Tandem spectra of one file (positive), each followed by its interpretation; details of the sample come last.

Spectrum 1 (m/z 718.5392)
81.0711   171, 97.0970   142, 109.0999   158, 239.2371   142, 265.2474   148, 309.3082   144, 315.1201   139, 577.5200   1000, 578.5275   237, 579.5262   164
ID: PE 34:1, C39H76NO8P, [M+H]+; phosphatidylethanolamine by its class-specific fragments. Elutes at 423 s.
Assigned peaks: 109.0999 = C8H13+; 239.2371 = C16H31O+; 577.5200 = C37H69O4+; 578.5275 = C33H73NO4P+

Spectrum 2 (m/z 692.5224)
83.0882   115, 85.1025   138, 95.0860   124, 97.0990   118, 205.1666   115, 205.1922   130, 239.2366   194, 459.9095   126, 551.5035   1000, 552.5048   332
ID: Fragments are those of a phosphatidylethanolamine. Mass fits PE 32:0, C37H74NO8P, as [M+H]+. Elutes at 528 s.
Assigned peaks: 95.0860 = C7H11+; 239.2366 = C16H31O+; 551.5035 = C35H67O4+

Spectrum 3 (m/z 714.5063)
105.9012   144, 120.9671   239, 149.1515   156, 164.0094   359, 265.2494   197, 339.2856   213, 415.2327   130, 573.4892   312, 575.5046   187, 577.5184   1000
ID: Fragments are those of a phosphatidylethanolamine. Mass fits PE 34:3, C39H72NO8P, as [M+H]+. Elutes at 575 s.
Assigned peaks: 120.9671 = C2H2O4P+; 164.0094 = C4H7NO4P+; 339.2856 = C21H39O3+; 573.4892 = C37H65O4+; 575.5046 = C37H67O4+; 577.5184 = C37H69O4+

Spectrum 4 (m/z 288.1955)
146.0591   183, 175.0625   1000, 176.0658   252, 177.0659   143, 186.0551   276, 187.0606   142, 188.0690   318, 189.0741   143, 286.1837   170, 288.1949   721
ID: Ion formula C18H26NO2+; adduct and structure open. Likely class: Quinolines and derivatives. Elutes at 581 s.
Assigned peaks: 146.0591 = C9H8NO+; 188.0690 = C11H10NO2+; 288.1949 = C18H26NO2+ (precursor)

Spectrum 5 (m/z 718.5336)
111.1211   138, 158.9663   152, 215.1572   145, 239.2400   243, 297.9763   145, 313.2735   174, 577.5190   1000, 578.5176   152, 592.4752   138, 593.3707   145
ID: Fragments are those of a phosphatidylethanolamine. Mass fits PE 34:1, C39H76NO8P, as [M+H]+. Elutes at 649 s.
Assigned peaks: 313.2735 = C19H37O3+; 577.5190 = C37H69O4+

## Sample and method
Acquired on: maXis
Run type: blank
Study: CF Strains Todd Hewitt Agar
Keywords: Cystic fibrosis, bacterial isolates
